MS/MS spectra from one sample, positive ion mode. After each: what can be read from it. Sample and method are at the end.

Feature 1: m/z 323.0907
(55.0185 40)
(73.0290 53) = C3H5O2+
(84.0449 334) = C4H6NO+
(105.0008 1000) = C3H5O2S+
(130.0325 21)
(130.0501 151) = C5H8NO3+
(142.0330 17)
(148.0422 73) = C5H10NO2S+
(176.0372 22)
(177.0217 944) = C6H9O4S+
(180.9495 17)
(194.0480 251) = C6H12NO4S+
(260.0588 40) = C10H14NO5S+
(306.0648 22) = C11H16NO7S+
Result: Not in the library, but it fragments like Glutamyl-S-allylcysteine (C=CCSCC(NC(=O)CCC(N)C(=O)O)C(=O)O) offset by +31.9898 = +O2. That gives C11H18N2O7S ([M+H]+). Most simply two more oxygens, position undetermined. The formula is firmer than the structure. RT 0.9 min.

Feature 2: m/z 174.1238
(57.0453 33) = C2H5N2+
(58.0658 39) = C3H8N+
(60.0813 38) = C3H10N+
(69.1013 13)
(71.0611 128) = C3H7N2+
(82.0656 161) = C5H8N+
(86.0604 57) = C4H8NO+
(87.0446 198) = C4H7O2+
(104.0711 79) = C4H10NO2+
(118.0654 37)
(128.0707 689) = C6H10NO2+
(128.1074 19)
(132.0808 104)
(144.0804 17)
(145.0885 31)
(151.9388 21)
(159.1044 26)
(174.1251 1000) = C7H16N3O2+ precursor
Result: Ion formula C7H16N3O2+; adduct and structure open. Class: Carboxylic acids and derivatives. (p = 0.97). RT 0.8 min.

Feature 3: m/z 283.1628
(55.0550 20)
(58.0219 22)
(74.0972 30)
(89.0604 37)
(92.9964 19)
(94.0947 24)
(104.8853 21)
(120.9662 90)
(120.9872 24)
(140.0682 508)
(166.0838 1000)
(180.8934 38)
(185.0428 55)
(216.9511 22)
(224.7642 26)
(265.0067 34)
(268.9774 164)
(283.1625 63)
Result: No annotation. RT 0.7 min.

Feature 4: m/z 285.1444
(138.0551 25) = C7H8NO2+
(141.0786 6)
(149.0709 7)
(166.0495 8)
(171.0891 8)
(179.0814 14)
(193.0967 7)
(195.0775 9)
(195.1128 39) = C10H15N2O2+
(197.0919 579) = C9H13N2O3+
(208.1209 6)
(211.1079 13)
(217.0972 8)
(217.9675 8)
(223.0712 6)
(224.1154 18)
(225.1234 14)
(226.1311 233) = C11H18N2O3+•
(237.1236 8)
(239.1023 39)
(239.1385 8)
(241.0816 356) = C10H13N2O5+
(249.1224 7)
(267.1333 12)
(268.9778 6)
(270.1208 248) = C12H18N2O5+•
(285.1443 1000) = C13H21N2O5+ precursor
Result: Best structure, with high confidence: Palythene, CC=CNC1=C(OC)C(=NCC(=O)O)CC(O)(CO)C1 (C13H20N2O5, [M+H]+). Class: Carboxylic acids and derivatives. (p = 0.98). RT 1.0 min.
Ranked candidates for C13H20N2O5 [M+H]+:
  Palythene, CC=CNC1=C(OC)C(=NCC(=O)O)CC(O)(CO)C1: 0.98
  other: 0.02

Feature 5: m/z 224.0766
(57.0342 29)
(60.0813 49)
(64.9631 16)
(83.0133 66) = C4H3O2+
(97.0287 21)
(101.0236 14)
(123.0441 29)
(125.0232 67) = C6H5O3+
(143.0339 1000) = C6H7O4+
(147.0440 20)
(153.0182 106) = C7H5O4+
(155.9746 23)
(161.0445 211) = C6H9O5+
(165.0546 57)
(168.0003 17)
(171.0288 109) = C7H7O5+
(178.0719 49) = C6H12NO5+
(189.0396 153) = C7H9O6+
(192.0653 21)
(192.9644 20)
Result: Likely formula C7H10O7 ([M+NH4]+, ion C7H14NO7+). Class: Carboxylic acids and derivatives. (p = 1.00). RT 1.0 min.
Ranked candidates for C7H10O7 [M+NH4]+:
  Homocitric acid, O=C(O)CCC(O)(CC(=O)O)C(=O)O: 0.23
  2-methylcitrate, CC(C(=O)O)C(O)(CC(=O)O)C(=O)O: 0.13
  3-(carboxymethyl)-3-hydroxypentanedioic acid, O=C(O)CC(O)(CC(=O)O)CC(=O)O: 0.06
  2-methylisocitrate, CC(O)(C(=O)O)C(CC(=O)O)C(=O)O: 0.04
  other: 0.54

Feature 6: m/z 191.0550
(55.0185 28)
(57.0342 230) = C3H5O+
(59.0498 128) = C3H7O+
(61.0291 44) = C2H5O2+
(67.0184 39)
(69.0341 125) = C4H5O+
(71.0498 52) = C4H7O+
(73.0654 32)
(83.0133 113) = C4H3O2+
(85.0289 129) = C4H5O2+
(87.0445 78) = C4H7O2+
(95.0132 25)
(97.0288 131) = C5H5O2+
(99.0081 217) = C4H3O3+
(99.0444 244) = C5H7O2+
(101.0238 41) = C4H5O3+
(112.0157 34)
(113.0236 55) = C5H5O3+
(114.0314 100)
(115.0392 142) = C5H7O3+
(117.0184 640) = C4H5O4+
(127.0391 352) = C6H7O3+
(128.0105 83)
(129.0183 34)
(129.0547 128) = C6H9O3+
(143.0339 1000) = C6H7O4+
(155.0339 161) = C7H7O4+
(173.0445 99) = C7H9O5+
Result: Ion formula C7H11O6+; adduct and structure open. (p = 1.00). RT 0.8 min.
Ranked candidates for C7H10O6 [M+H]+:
  COC1=C(O)C(=O)OC1C(O)CO: 0.08
  2-O-methylascorbic acid, COC1=C(O)C(C(O)CO)OC1=O: 0.08
  other: 0.84

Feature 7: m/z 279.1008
(56.0502 297) = C3H6N+
(61.0113 99) = C2H5S+
(74.0607 14) = C3H8NO+
(84.0449 691) = C4H6NO+
(85.0289 19) = C4H5O2+
(86.0606 15) = C4H8NO+
(87.0268 33) = C4H7S+
(102.0553 118) = C4H8NO2+
(104.0532 1000) = C4H10NS+
(122.0602 40) = C7H8NO+
(130.0500 219) = C5H8NO3+
(131.0163 26) = C5H7O2S+
(133.0319 806) = C5H9O2S+
(142.0500 11)
(150.0583 799) = C5H12NO2S+
(168.0655 130) = C8H10NO3+
(170.0634 43) = C8H12NOS+
(216.0690 103) = C9H14NO3S+
(261.0897 12)
(262.0744 60) = C10H16NO5S+
(279.1010 35) = C10H19N2O5S+ precursor
Result: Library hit: gamma-Glutamylmethionine; C10H18N2O5S; [M+H]+; CSCCC(NC(=O)CCC(N)C(=O)O)C(=O)O. Class: Carboxylic acids and derivatives. RT 1.1 min.

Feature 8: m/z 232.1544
(60.0815 108) = C3H10N+
(71.0499 22) = C4H7O+
(85.0289 1000) = C4H5O2+
(85.9280 11)
(102.0552 65)
(144.1019 17) = C7H14NO2+
(162.0760 52)
(166.9955 15)
(173.0807 134) = C8H13O4+
(174.1282 21)
(182.9906 11)
(213.7786 11)
(218.0412 29)
(232.1541 191) = C11H22NO4+ precursor
Result: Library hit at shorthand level: CAR 4:0 | C11H22NO4 | [M]+. Class: acylcarnitine. RT 1.2 min.

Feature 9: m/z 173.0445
(55.0186 11)
(57.0342 482) = C3H5O+
(59.0498 43) = C3H7O+
(61.0291 80) = C2H5O2+
(68.0263 18)
(69.0341 35)
(73.0654 12)
(83.0133 26)
(85.0290 19)
(89.0238 14)
(97.0288 24)
(99.0081 662) = C4H3O3+
(99.0444 54) = C5H7O2+
(114.0315 28)
(115.0393 15)
(117.0184 1000) = C4H5O4+
(127.0391 35)
(128.0106 38)
(128.9509 14)
(129.0546 19)
(143.0340 202) = C6H7O4+
(155.0341 25)
(173.0447 32) = C7H9O5+ precursor
Result: Ion formula C7H9O5+; adduct and structure open. (p = 1.00). RT 0.8 min.

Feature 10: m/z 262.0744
(56.0502 410) = C3H6N+
(61.0113 382) = C2H5S+
(84.0452 50) = C4H6NO+
(85.0290 201) = C4H5O2+
(87.0267 91) = C4H7S+
(104.0532 1000) = C4H10NS+
(130.0498 68) = C5H8NO3+
(131.0341 48) = C5H7O4+
(133.0318 360) = C5H9O2S+
(136.0755 76) = C8H10NO+
(168.0655 228) = C8H10NO3+
(203.2108 41)
(216.0689 224) = C9H14NO3S+
(216.1239 46)
(251.8604 87)
(262.0747 103) = C10H16NO5S+ precursor
Result: Ion formula C10H16NO5S+; adduct and structure open. Class: Carboxylic acids and derivatives. (p = 0.99). RT 1.2 min.
Ranked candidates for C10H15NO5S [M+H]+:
  CSCCC(NC(=O)C1CCC(=O)O1)C(=O)O (in silico): 0.05
  CSCCC(NC(=O)C1=COCCO1)C(=O)O: 0.05
  CSCCC(NC(=O)CCC(=O)C=O)C(=O)O (in silico): 0.04
  other: 0.86

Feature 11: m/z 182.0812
(91.0547 90) = C7H7+
(95.0495 40) = C6H7O+
(119.0494 268) = C8H7O+
(121.0651 13)
(123.0442 444) = C7H7O2+
(130.9820 12)
(136.0757 1000) = C8H10NO+
(147.0441 178) = C9H7O2+
(159.0131 45)
(165.0546 315) = C9H9O3+
(182.0817 25) = C9H12NO3+ precursor
Result: Tyrosine, C9H11NO3, [M+H]+, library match (level 2). SMILES NC(Cc1ccc(O)cc1)C(=O)O. Belongs to Organic acids and derivatives > Carboxylic acids and derivatives. RT 0.8 min.

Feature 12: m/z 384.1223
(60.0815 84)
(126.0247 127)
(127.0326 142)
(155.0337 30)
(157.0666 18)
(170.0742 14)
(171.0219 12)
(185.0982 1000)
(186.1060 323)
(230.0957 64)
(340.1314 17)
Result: Unknown. RT 0.9 min.

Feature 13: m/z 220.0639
(55.9352 15)
(56.0503 53) = C3H6N+
(71.9301 11)
(72.9377 23)
(88.0221 84) = C3H6NS+
(89.9402 17)
(90.9482 26)
(107.9508 13)
(114.0375 515) = C5H8NS+
(131.0161 12)
(131.9509 13)
(142.0322 31)
(145.9660 15)
(146.0635 41) = C6H12NOS+
(149.9613 37)
(160.0428 630) = C6H10NO2S+
(165.9926 13)
(167.9713 13)
(173.9613 14)
(174.0585 1000) = C7H12NO2S+
(191.9714 22)
(217.8588 28)
(220.0638 194) = C8H14NO4S+ precursor
Result: Likely formula C8H13NO4S ([M+H]+, ion C8H14NO4S+). Class: Carboxylic acids and derivatives. (p = 0.97). RT 0.9 min.
Ranked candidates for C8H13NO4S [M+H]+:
  COC(=O)C(C)N1CSCC1C(=O)O (in silico): 0.16
  other: 0.84

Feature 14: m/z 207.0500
(53.0395 13)
(57.0341 80) = C3H5O+
(68.9978 53) = C3HO2+
(69.0341 26)
(81.0342 63) = C5H5O+
(83.0133 281) = C4H3O2+
(87.0081 10)
(87.0444 35)
(97.0288 40)
(101.0238 44) = C4H5O3+
(115.0028 29)
(115.0392 21)
(119.0856 12)
(123.0799 13)
(125.0236 124) = C6H5O3+
(132.0119 12)
(133.0647 15)
(143.0340 1000) = C6H7O4+
(147.1168 12)
(153.0184 125) = C7H5O4+
(155.9772 11)
(160.0303 26)
(161.0446 67) = C6H9O5+
(161.0590 15)
(161.0970 11)
(165.0535 10)
(171.0287 78) = C7H7O5+
Result: Likely formula C7H10O7 ([M+H]+, ion C7H11O7+). (p = 1.00). RT 0.9 min.
Ranked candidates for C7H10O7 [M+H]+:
  Homocitric acid, O=C(O)CCC(O)(CC(=O)O)C(=O)O: 0.41
  2-methylcitrate, CC(C(=O)O)C(O)(CC(=O)O)C(=O)O: 0.21
  3-(carboxymethyl)-3-hydroxypentanedioic acid, O=C(O)CC(O)(CC(=O)O)CC(=O)O: 0.08
  2-methylisocitrate, CC(O)(C(=O)O)C(CC(=O)O)C(=O)O: 0.04
  other: 0.26

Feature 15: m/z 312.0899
(57.0706 55) = C4H9+
(61.0115 42) = C2H5S+
(74.0969 233) = C4H12N+
(94.0520 45)
(107.0494 1000) = C7H7O+
(119.0490 58) = C8H7O+
(123.0440 88) = C7H7O2+
(132.0297 89) = C4H6NO4+
(147.0443 56) = C9H7O2+
(148.0428 164) = C5H10NO2S+
(165.0550 191) = C9H9O3+
(185.0983 44)
(190.0168 460) = C6H8NO4S+
(238.0533 75) = C11H12NO3S+
(312.0897 1000) = C14H18NO5S+ precursor
Result: Ion formula C14H18NO5S+; adduct and structure open. Another ion of the same compound would help confirm this. (p = 0.94). RT 1.1 min.

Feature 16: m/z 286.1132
(50.0170 18)
(57.0342 25)
(61.0292 82) = C2H5O2+
(69.0341 137) = C4H5O+
(73.0291 74) = C3H5O2+
(81.0342 37)
(85.0289 1000) = C4H5O2+
(87.0151 20)
(87.0446 82) = C4H7O2+
(91.0395 176) = C3H7O3+
(97.0289 86) = C5H5O2+
(99.0448 25)
(109.0284 31)
(127.0391 451) = C6H7O3+
(145.0495 563) = C6H9O4+
(163.0601 502) = C6H11O5+
(180.0874 32)
(187.9743 24)
Result: Likely formula C9H16O9 ([M+NH4]+, ion C9H20NO9+). (p = 0.98). RT 0.8 min.

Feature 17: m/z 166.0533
(56.0502 315) = C3H6N+
(58.0658 22)
(67.0548 16)
(74.0243 1000) = C2H4NO2+
(74.0606 46) = C3H8NO+
(75.0269 182)
(84.0449 12)
(102.0554 187) = C4H8NO2+
(107.0735 26)
(118.0865 235)
(120.0811 15)
(122.0814 14)
(128.9869 55)
(138.0553 13)
(143.0023 105)
(148.0402 12)
(149.0268 147) = C5H9O3S+
(166.0530 66) = C5H12NO3S+ precursor
Result: [M+H]+ of Methionine sulfoxide (C5H11NO3S); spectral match. CS(=O)CCC(N)C(=O)O. Belongs to Organic acids and derivatives > Carboxylic acids and derivatives. RT 0.8 min.

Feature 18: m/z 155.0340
(51.9408 81)
(55.9322 39)
(55.9351 64)
(57.0344 39)
(67.0184 1000) = C4H3O+
(67.9356 46)
(71.0497 95) = C4H7O+
(72.9377 336)
(81.0704 76)
(84.0215 41)
(90.9482 86)
(95.0497 100)
(95.0863 37)
(99.0445 177) = C5H7O2+
(103.9568 44)
(109.0283 35)
(109.0650 114)
(113.0608 35)
(113.9639 329)
(127.0394 111) = C6H7O3+
(128.9510 57)
(130.9820 80)
(131.9514 83)
(131.9726 168)
(131.9827 128)
(140.9512 58)
(149.9616 79)
(155.0332 171) = C7H7O4+ precursor
Result: Ion formula C7H7O4+; adduct and structure open. (p = 0.99). RT 1.1 min.

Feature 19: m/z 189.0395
(53.0393 30)
(57.0342 184) = C3H5O+
(68.9977 201) = C3HO2+
(69.0342 69) = C4H5O+
(71.0496 32)
(73.0289 17)
(75.0370 12)
(75.0556 16)
(81.0340 118) = C5H5O+
(83.0133 655) = C4H3O2+
(86.0970 57)
(87.0079 21)
(87.0445 68) = C4H7O2+
(97.0289 161) = C5H5O2+
(101.0238 86) = C4H5O3+
(104.0494 13)
(105.0698 12)
(115.0028 55) = C4H3O4+
(115.0391 48) = C5H7O3+
(125.0236 168) = C6H5O3+
(132.1017 22)
(143.0340 1000) = C6H7O4+
(143.1180 32)
(153.0184 143) = C7H5O4+
(154.0467 13)
(161.0592 17)
(168.0553 27)
(171.0289 46) = C7H7O5+
Result: Ion formula C7H9O6+; adduct and structure open. (p = 1.00). RT 1.0 min.

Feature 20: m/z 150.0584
(55.9351 29)
(56.0502 1000) = C3H6N+
(61.0113 467) = C2H5S+
(70.0657 30)
(74.0242 65) = C2H4NO2+
(74.0607 84) = C3H8NO+
(76.0024 39)
(84.0449 44) = C4H6NO+
(85.0290 28) = C4H5O2+
(87.0268 116) = C4H7S+
(88.0763 35)
(90.9038 36)
(102.0554 287) = C4H8NO2+
(103.9966 14)
(104.0532 981) = C4H10NS+
(105.0370 18) = C4H9OS+
(105.9352 30)
(122.0074 29)
(123.9456 22)
(131.9299 20)
(132.1021 54)
(133.0319 604) = C5H9O2S+
(150.0576 92) = C5H12NO2S+ precursor
Result: C5H11NO2S, seen as [M+H]+. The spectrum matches Methionine, CSCCC(N)C(=O)O (MSI level 2). No standard was run, so an isomer is possible. Compound class: Carboxylic acids and derivatives. RT 0.8 min.

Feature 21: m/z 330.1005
(56.0502 59) = C3H6N+
(61.0113 34)
(75.0269 25)
(104.0531 53) = C4H10NS+
(105.0370 28)
(107.0494 481) = C7H7O+
(114.0553 41) = C5H8NO2+
(119.0493 57) = C8H7O+
(121.0316 27)
(123.0442 144) = C7H7O2+
(128.0706 38)
(131.0161 26)
(135.0679 250) = C8H9NO+•
(136.0757 29)
(146.0601 487) = C9H8NO+
(147.0439 86) = C9H7O2+
(148.0755 76) = C9H10NO+
(149.0267 542) = C5H9O3S+
(164.0704 74) = C9H10NO2+
(165.0547 278) = C9H9O3+
(174.0914 201) = C11H12NO+
(176.1068 56) = C11H14NO+
(192.0654 751) = C10H10NO3+
(220.0968 1000) = C12H14NO3+
(238.0705 158)
(266.1033 149) = C13H16NO5+
(284.0949 320)
(330.0982 48) = C14H20NO6S+ precursor
Result: Likely formula C14H19NO6S ([M+H]+, ion C14H20NO6S+). Class: Carboxylic acids and derivatives. (p = 0.99). RT 1.0 min.
Ranked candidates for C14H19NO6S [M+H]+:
  C[S+]([O-])CCC(NC(Cc1ccc(O)cc1)C(=O)O)C(=O)O (in silico): 0.22
  other: 0.78

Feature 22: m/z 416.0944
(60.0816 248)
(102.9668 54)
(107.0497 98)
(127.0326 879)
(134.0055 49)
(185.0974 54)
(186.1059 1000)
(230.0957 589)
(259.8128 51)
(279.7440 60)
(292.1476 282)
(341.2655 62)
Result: No confident match or formula. RT 1.1 min.

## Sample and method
Source given for the study: environmental samples
Mass spectrometer: Q Exactive HF
Preparation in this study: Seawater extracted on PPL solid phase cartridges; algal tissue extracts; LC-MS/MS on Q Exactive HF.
Study design: Non-targeted LC-MS/MS of dissolved organic matter from kelp forest seawater (solid phase extracts) and of algal extracts from two sites. Water was sampled at benthos and mid-water positions along a series of numbered positions.
Run details: material: algal tissue extract; setting: kelp forest site 1
Study: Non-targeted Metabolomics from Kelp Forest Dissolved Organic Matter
